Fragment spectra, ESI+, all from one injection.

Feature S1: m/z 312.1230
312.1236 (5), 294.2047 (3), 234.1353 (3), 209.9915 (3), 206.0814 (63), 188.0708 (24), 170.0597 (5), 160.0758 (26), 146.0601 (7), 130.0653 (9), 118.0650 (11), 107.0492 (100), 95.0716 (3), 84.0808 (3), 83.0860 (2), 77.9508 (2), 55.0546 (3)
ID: Composition C18H18NO4+; not identified further. Likely class: Indoles and derivatives. Retention 4.2 min.
Fragment ions: m/z 107.0492 C7H7O+; m/z 118.0650 C8H8N+; m/z 130.0653 C9H8N+; m/z 146.0601 C9H8NO+; m/z 160.0758 C10H10NO+; m/z 170.0597 C11H8NO+; m/z 188.0708 C11H10NO2+; m/z 206.0814 C11H12NO3+; m/z 312.1236 precursor

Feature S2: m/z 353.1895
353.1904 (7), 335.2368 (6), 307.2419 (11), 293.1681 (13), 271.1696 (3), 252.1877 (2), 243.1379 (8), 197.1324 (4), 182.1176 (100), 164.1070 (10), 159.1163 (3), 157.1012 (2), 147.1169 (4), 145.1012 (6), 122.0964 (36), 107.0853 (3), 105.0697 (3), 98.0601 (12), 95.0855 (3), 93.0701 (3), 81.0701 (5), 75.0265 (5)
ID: C18H29N2O3S+ fits the precursor and fragments; [M+H]+ of C18H28N2O3S. Structure not assigned. Retention 4.2 min.
Fragment ions: m/z 75.0265 C3H7S+; m/z 81.0701 C6H9+; m/z 98.0601 C5H8NO+; m/z 122.0964 C8H12N+; m/z 145.1012 C11H13+; m/z 147.1169 C11H15+; m/z 164.1070 C10H14NO+; m/z 182.1176 C10H16NO2+; m/z 197.1324 C15H17+; m/z 243.1379 C16H19O2+; m/z 293.1681 C16H25N2OS+; m/z 353.1904 precursor

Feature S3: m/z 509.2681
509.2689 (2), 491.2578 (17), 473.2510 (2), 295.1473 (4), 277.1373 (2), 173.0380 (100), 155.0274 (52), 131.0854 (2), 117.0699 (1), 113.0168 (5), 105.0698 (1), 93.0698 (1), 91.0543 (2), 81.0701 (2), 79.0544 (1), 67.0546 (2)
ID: Tentative composition C26H41N2O6S+. Retention 4.2 min.
Fragment ions: m/z 113.0168 C4H5N2S+; m/z 155.0274 C6H7N2OS+; m/z 295.1473 C15H23N2O2S+; m/z 491.2578 C26H39N2O5S+; m/z 509.2689 precursor

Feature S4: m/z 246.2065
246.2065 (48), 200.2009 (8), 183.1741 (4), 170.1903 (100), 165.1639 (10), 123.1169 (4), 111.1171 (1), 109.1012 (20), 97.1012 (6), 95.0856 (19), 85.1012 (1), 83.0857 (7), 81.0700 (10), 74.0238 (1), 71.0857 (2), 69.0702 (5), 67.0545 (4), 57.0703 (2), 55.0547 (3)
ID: Ion C13H28NO3+, likely [M+H]+ of C13H27NO3; structure open. Retention 4.2 min.
Fragment ions: m/z 67.0545 C5H7+; m/z 69.0702 C5H9+; m/z 81.0700 C6H9+; m/z 83.0857 C6H11+; m/z 95.0856 C7H11+; m/z 97.1012 C7H13+; m/z 109.1012 C8H13+; m/z 123.1169 C9H15+; m/z 165.1639 C12H21+; m/z 170.1903 C11H24N+; m/z 200.2009 C12H26NO+; m/z 246.2065 precursor

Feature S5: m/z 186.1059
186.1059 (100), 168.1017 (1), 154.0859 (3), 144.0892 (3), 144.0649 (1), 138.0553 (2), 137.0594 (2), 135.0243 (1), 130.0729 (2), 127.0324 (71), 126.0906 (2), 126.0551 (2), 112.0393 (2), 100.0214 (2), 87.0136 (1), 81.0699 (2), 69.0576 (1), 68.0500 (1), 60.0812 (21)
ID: Composition C8H16N3S+; not identified further. Retention 4.2 min.
Fragment ions: m/z 60.0812 C3H10N+; m/z 127.0324 C5H7N2S+; m/z 186.1059 precursor
Ranked candidates for C8H16N3S [M]+: 26% C[N+](C)(C)CCc1c[nH]c(=S)[nH]1; 74% not listed

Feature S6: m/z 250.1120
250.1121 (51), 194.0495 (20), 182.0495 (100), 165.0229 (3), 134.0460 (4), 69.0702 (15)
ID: Composition C11H16N5S+; not identified further. Retention 4.3 min.
Fragment ions: m/z 69.0702 C5H9+; m/z 134.0460 C5H4N5+; m/z 182.0495 C6H8N5S+; m/z 194.0495 C7H8N5S+; m/z 250.1121 precursor

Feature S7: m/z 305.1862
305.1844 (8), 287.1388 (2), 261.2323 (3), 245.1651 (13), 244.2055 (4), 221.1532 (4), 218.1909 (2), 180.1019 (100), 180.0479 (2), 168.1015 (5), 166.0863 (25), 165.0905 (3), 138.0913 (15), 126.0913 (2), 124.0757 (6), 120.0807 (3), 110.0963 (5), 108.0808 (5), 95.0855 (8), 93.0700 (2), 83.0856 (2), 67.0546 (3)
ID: Composition C17H25N2O3+; not identified further. Retention 4.3 min.
Fragment ions: m/z 95.0855 C7H11+; m/z 108.0808 C7H10N+; m/z 110.0963 C7H12N+; m/z 124.0757 C7H10NO+; m/z 138.0913 C8H12NO+; m/z 166.0863 C9H12NO2+; m/z 168.1015 C9H14NO2+; m/z 180.1019 C10H14NO2+; m/z 245.1651 C15H21N2O+; m/z 305.1844 precursor

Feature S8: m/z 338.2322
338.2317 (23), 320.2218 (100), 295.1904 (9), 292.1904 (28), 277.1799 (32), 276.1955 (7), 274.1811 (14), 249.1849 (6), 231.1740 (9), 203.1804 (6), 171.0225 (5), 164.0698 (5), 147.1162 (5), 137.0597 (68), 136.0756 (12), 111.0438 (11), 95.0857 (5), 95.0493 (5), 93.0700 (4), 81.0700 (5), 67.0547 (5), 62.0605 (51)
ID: Ion C19H32NO4+, likely [M+H]+ of C19H31NO4; structure open. Retention 4.3 min.
Fragment ions: m/z 62.0605 C2H8NO+; m/z 67.0547 C5H7+; m/z 81.0700 C6H9+; m/z 93.0700 C7H9+; m/z 95.0493 C6H7O+; m/z 95.0857 C7H11+; m/z 111.0438 C6H7O2+; m/z 136.0756 C8H10NO+; m/z 137.0597 C8H9O2+; m/z 147.1162 C11H15+; m/z 164.0698 C9H10NO2+; m/z 203.1804 C15H23+; m/z 231.1740 C16H23O+; m/z 249.1849 C16H25O2+; m/z 274.1811 C17H24NO2+; m/z 276.1955 C17H26NO2+; m/z 277.1799 C17H25O3+; m/z 292.1904 C17H26NO3+; m/z 295.1904 C17H27O4+; m/z 320.2218 C19H30NO3+; m/z 338.2317 precursor

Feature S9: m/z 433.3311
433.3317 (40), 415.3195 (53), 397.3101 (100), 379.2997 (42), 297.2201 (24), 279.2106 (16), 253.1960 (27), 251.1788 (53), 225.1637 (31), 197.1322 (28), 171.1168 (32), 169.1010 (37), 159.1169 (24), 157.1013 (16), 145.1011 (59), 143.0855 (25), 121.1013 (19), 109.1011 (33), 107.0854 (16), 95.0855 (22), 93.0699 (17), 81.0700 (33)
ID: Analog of 3a,7k-chenodeoxy-cholic-acid (CC(CCC(=O)O)C1CCC2C3C(=O)CC4CC(O)CCC4(C)C3CCC12C); mass difference +42.0470, +C3H6. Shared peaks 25, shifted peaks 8. That gives C27H44O4 ([M+H]+). The link is tentative. Retention 4.4 min.
Fragment ions: m/z 81.0700 C6H9+; m/z 93.0699 C7H9+; m/z 95.0855 C7H11+; m/z 107.0854 C8H11+; m/z 109.1011 C8H13+; m/z 121.1013 C9H13+; m/z 143.0855 C11H11+; m/z 145.1011 C11H13+; m/z 157.1013 C12H13+; m/z 159.1169 C12H15+; m/z 171.1168 C13H15+; m/z 225.1637 C17H21+; m/z 379.2997 C27H39O+; m/z 397.3101 C27H41O2+; m/z 415.3195 C27H43O3+; m/z 433.3317 precursor

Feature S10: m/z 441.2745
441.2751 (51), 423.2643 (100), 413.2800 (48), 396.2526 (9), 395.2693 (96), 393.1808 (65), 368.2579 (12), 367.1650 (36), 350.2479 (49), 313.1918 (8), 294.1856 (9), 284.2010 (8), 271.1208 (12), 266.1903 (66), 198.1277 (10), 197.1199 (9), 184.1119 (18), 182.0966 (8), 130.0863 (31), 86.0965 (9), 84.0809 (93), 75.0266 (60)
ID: Composition C26H37N2O4+; not identified further. Retention 4.4 min.
Fragment ions: m/z 84.0809 C5H10N+; m/z 86.0965 C5H12N+; m/z 130.0863 C6H12NO2+; m/z 182.0966 C13H12N+; m/z 184.1119 C13H14N+; m/z 198.1277 C14H16N+; m/z 266.1903 C19H24N+; m/z 271.1208 C16H17NO3+•; m/z 284.2010 C19H26NO+; m/z 294.1856 C20H24NO+; m/z 313.1918 C19H25N2O2+; m/z 350.2479 C24H32NO+; m/z 368.2579 C24H34NO2+; m/z 395.2693 C25H35N2O2+; m/z 396.2526 C25H34NO3+; m/z 413.2800 C25H37N2O3+; m/z 423.2643 C26H35N2O3+; m/z 441.2751 precursor

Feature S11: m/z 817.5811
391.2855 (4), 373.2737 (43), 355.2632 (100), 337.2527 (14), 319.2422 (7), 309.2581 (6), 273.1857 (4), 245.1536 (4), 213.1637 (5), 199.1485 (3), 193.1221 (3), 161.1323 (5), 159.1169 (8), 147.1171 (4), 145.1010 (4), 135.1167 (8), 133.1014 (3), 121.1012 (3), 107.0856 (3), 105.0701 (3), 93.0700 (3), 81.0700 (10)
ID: Composition C48H81O10+; not identified further. Likely class: Steroids and steroid derivatives. Retention 4.4 min.
Fragment ions: m/z 81.0700 C6H9+; m/z 135.1167 C10H15+; m/z 145.1010 C11H13+; m/z 159.1169 C12H15+; m/z 161.1323 C12H17+; m/z 213.1637 C16H21+; m/z 245.1536 C16H21O2+; m/z 309.2581 C23H33+; m/z 319.2422 C24H31+; m/z 337.2527 C24H33O+; m/z 355.2632 C24H35O2+; m/z 373.2737 C24H37O3+
Ranked candidates for C24H40O5 [2M+H]+: 30% Muricholic acid, CC(CCC(=O)O)C1CCC2C3C(O)C(O)C4CC(O)CCC4(C)C3CCC12C; 70% not listed

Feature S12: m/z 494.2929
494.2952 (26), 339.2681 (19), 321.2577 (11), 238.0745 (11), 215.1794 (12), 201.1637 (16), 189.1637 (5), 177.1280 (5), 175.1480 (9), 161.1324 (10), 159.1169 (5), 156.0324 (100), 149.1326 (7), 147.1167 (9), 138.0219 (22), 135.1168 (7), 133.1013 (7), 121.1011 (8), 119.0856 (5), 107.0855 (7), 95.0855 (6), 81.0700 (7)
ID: Level 3: related to the [M+H-2H2O]+ ion of (((7a,12b)-7,12-dihydroxy-24-oxocholan-24-yl)amino)ethanesulfonic acid, CC(CCC(=O)NCCS(=O)(=O)O)C1CCC2C3C(O)CC4CCCCC4(C)C3CC(O)C12C, with +CH2O (+30.0106 Da). 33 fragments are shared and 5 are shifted. Ion formula C27H44NO5S+. The link is tentative. Retention 4.4 min.
Fragment ions: m/z 81.0700 C6H9+; m/z 95.0855 C7H11+; m/z 107.0855 C8H11+; m/z 119.0856 C9H11+; m/z 121.1011 C9H13+; m/z 133.1013 C10H13+; m/z 135.1168 C10H15+; m/z 138.0219 C3H8NO3S+; m/z 147.1167 C11H15+; m/z 149.1326 C11H17+; m/z 156.0324 C3H10NO4S+; m/z 159.1169 C12H15+; m/z 161.1324 C12H17+; m/z 175.1480 C13H19+; m/z 177.1280 C12H17O+; m/z 189.1637 C14H21+; m/z 201.1637 C15H21+; m/z 215.1794 C16H23+; m/z 238.0745 C8H16NO5S+; m/z 321.2577 C24H33+; m/z 339.2681 C24H35O+; m/z 494.2952 precursor

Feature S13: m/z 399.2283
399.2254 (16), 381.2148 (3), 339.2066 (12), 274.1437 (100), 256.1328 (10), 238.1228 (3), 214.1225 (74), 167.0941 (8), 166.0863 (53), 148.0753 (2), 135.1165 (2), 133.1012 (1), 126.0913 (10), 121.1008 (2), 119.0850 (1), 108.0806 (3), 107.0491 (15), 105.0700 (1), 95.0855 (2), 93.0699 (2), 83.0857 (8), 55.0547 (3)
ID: Ion C23H31N2O4+, likely [M+H]+ of C23H30N2O4; structure open. Retention 4.5 min.
Fragment ions: m/z 83.0857 C6H11+; m/z 107.0491 C7H7O+; m/z 126.0913 C7H12NO+; m/z 166.0863 C9H12NO2+; m/z 214.1225 C14H16NO+; m/z 256.1328 C16H18NO2+; m/z 274.1437 C16H20NO3+; m/z 339.2066 C21H27N2O2+; m/z 399.2254 precursor

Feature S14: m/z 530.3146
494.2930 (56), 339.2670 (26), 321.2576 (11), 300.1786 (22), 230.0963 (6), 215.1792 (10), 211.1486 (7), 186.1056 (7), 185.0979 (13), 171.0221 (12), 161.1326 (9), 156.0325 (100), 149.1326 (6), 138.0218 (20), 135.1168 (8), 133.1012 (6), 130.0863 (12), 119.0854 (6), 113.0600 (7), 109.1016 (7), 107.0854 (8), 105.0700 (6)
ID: Ion C27H48NO7S+, likely [M+H]+ of C27H47NO7S; structure open. Likely class: Steroids and steroid derivatives. Retention 4.5 min.
Fragment ions: m/z 105.0700 C8H9+; m/z 107.0854 C8H11+; m/z 109.1016 C8H13+; m/z 113.0600 C6H9O2+; m/z 119.0854 C9H11+; m/z 130.0863 C6H12NO2+; m/z 133.1012 C10H13+; m/z 135.1168 C10H15+; m/z 138.0218 C3H8NO3S+; m/z 149.1326 C11H17+; m/z 156.0325 C3H10NO4S+; m/z 161.1326 C12H17+; m/z 211.1486 C16H19+; m/z 215.1792 C16H23+; m/z 230.0963 C17H12N+; m/z 321.2576 C24H33+; m/z 494.2930 C27H44NO5S+
Ranked candidates for C27H47NO7S [M+H]+: 11% CC(CCC(=O)NC(CO)CS(=O)(=O)O)C1CCC2C3CCC4CC(O)CCC4(C)C3CC(O)C12C; 5% CC(CCC(=O)NC(CO)CS(=O)(=O)O)C1CCC2C3C(O)CC4CC(O)CCC4(C)C3CCC12C (in silico); 84% not listed

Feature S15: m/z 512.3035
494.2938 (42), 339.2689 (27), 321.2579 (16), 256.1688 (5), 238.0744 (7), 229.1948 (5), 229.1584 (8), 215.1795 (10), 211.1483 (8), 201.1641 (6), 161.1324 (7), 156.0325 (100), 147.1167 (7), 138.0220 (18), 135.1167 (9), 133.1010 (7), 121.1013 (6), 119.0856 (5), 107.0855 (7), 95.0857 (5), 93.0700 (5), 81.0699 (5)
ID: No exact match. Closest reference: Deoxycholyl 1-Aminopropan-2-ol NCE45, CC(O)CNC(=O)CCC(C)C1CCC2C3CCC4CC(O)CCC4(C)C3CC(O)C12C ([M+H-H2O]+ 432.3472), shifted by +79.9568 (+O3S). 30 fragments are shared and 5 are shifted. Ion formula C27H46NO6S+. Treat the relationship as a lead only. Retention 4.5 min.
Fragment ions: m/z 81.0699 C6H9+; m/z 93.0700 C7H9+; m/z 95.0857 C7H11+; m/z 107.0855 C8H11+; m/z 119.0856 C9H11+; m/z 121.1013 C9H13+; m/z 133.1010 C10H13+; m/z 135.1167 C10H15+; m/z 138.0220 C3H8NO3S+; m/z 147.1167 C11H15+; m/z 156.0325 C3H10NO4S+; m/z 161.1324 C12H17+; m/z 201.1641 C15H21+; m/z 211.1483 C16H19+; m/z 215.1795 C16H23+; m/z 229.1584 C16H21O+; m/z 229.1948 C17H25+; m/z 238.0744 C8H16NO5S+; m/z 321.2579 C24H33+; m/z 339.2689 C24H35O+; m/z 494.2938 C27H44NO5S+

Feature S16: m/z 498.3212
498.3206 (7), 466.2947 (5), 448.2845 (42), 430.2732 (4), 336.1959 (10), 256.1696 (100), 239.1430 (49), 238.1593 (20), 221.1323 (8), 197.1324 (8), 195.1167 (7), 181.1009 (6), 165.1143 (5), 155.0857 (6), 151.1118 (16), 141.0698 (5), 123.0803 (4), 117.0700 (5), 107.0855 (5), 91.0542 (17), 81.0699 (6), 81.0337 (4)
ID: Composition C30H44NO5+; not identified further. Retention 4.5 min.
Fragment ions: m/z 81.0337 C5H5O+; m/z 81.0699 C6H9+; m/z 91.0542 C7H7+; m/z 107.0855 C8H11+; m/z 117.0700 C9H9+; m/z 123.0803 C8H11O+; m/z 141.0698 C11H9+; m/z 151.1118 C10H15O+; m/z 155.0857 C12H11+; m/z 181.1009 C14H13+; m/z 195.1167 C15H15+; m/z 197.1324 C15H17+; m/z 221.1323 C17H17+; m/z 238.1593 C17H20N+; m/z 239.1430 C17H19O+; m/z 256.1696 C17H22NO+; m/z 336.1959 C22H26NO2+; m/z 448.2845 C29H38NO3+; m/z 466.2947 C29H40NO4+; m/z 498.3206 precursor

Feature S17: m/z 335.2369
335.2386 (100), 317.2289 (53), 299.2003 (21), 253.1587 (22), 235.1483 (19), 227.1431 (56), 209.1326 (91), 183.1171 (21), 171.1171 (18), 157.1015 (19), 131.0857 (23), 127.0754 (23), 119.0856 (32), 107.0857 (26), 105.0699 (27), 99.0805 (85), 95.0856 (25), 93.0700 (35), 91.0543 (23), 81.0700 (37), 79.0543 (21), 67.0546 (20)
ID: Tentative composition C24H31O+. Retention 4.7 min.
Fragment ions: m/z 67.0546 C5H7+; m/z 79.0543 C6H7+; m/z 81.0700 C6H9+; m/z 91.0543 C7H7+; m/z 93.0700 C7H9+; m/z 95.0856 C7H11+; m/z 99.0805 C6H11O+; m/z 105.0699 C8H9+; m/z 107.0857 C8H11+; m/z 119.0856 C9H11+; m/z 131.0857 C10H11+; m/z 157.1015 C12H13+; m/z 171.1171 C13H15+; m/z 183.1171 C14H15+; m/z 209.1326 C16H17+; m/z 227.1431 C16H19O+; m/z 235.1483 C18H19+; m/z 253.1587 C18H21O+; m/z 335.2386 precursor

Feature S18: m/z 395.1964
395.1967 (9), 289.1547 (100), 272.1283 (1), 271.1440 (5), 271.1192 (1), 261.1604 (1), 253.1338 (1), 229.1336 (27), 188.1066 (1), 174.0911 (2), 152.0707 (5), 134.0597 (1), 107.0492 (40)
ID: Ion C23H27N2O4+, likely [M+H]+ of C23H26N2O4; structure open. Retention 4.7 min.
Fragment ions: m/z 107.0492 C7H7O+; m/z 152.0707 C8H10NO2+; m/z 229.1336 C14H17N2O+; m/z 271.1440 C16H19N2O2+; m/z 289.1547 C16H21N2O3+; m/z 395.1967 precursor

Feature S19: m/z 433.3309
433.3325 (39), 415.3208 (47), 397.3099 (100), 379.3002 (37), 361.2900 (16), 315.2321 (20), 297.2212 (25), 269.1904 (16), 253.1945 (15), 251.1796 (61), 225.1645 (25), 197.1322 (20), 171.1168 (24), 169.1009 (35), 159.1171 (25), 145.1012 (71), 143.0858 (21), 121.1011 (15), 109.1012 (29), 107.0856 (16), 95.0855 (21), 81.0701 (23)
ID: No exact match. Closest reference: a known compound, CC(CO)C(O)CCC(C)C1CCC2C3C(O)CC4CC(O)CCC4(C)C3CC(O)C12C ([M+H-H2O]+ 435.3469), shifted by -2.0157 (-H2). (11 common, 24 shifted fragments) Ion formula C27H45O4+. The formula is firmer than the structure. Retention 4.8 min.
Fragment ions: m/z 107.0856 C8H11+; m/z 109.1012 C8H13+; m/z 121.1011 C9H13+; m/z 143.0858 C11H11+; m/z 145.1012 C11H13+; m/z 159.1171 C12H15+; m/z 169.1009 C13H13+; m/z 171.1168 C13H15+; m/z 197.1322 C15H17+; m/z 225.1645 C17H21+; m/z 361.2900 C27H37+; m/z 379.3002 C27H39O+; m/z 397.3099 C27H41O2+; m/z 433.3325 precursor

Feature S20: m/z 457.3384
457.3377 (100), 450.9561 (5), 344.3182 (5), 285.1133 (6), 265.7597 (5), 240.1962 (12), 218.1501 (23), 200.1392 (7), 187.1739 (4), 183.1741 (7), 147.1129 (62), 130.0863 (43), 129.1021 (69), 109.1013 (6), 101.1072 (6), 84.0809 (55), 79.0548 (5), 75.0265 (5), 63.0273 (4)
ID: Ion C23H45N4O5+, likely [M+H]+ of C23H44N4O5; structure open. Retention 4.8 min.
Fragment ions: m/z 79.0548 C6H7+; m/z 84.0809 C5H10N+; m/z 101.1072 C5H13N2+; m/z 109.1013 C8H13+; m/z 129.1021 C6H13N2O+; m/z 130.0863 C6H12NO2+; m/z 147.1129 C6H15N2O2+; m/z 183.1741 C12H23O+; m/z 200.1392 C9H18N3O2+; m/z 218.1501 C9H20N3O3+; m/z 240.1962 C14H26NO2+; m/z 457.3377 precursor
Ranked candidates for C23H44N4O5 [M+H]+: 17% CCCCCCCCCCCC(=O)NCC(=O)NC(C)C(=O)NC(CCCCN)C(=O)O (in silico); 83% not listed

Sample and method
Source given for the study: environmental samples
Acquired on: Q Exactive
Study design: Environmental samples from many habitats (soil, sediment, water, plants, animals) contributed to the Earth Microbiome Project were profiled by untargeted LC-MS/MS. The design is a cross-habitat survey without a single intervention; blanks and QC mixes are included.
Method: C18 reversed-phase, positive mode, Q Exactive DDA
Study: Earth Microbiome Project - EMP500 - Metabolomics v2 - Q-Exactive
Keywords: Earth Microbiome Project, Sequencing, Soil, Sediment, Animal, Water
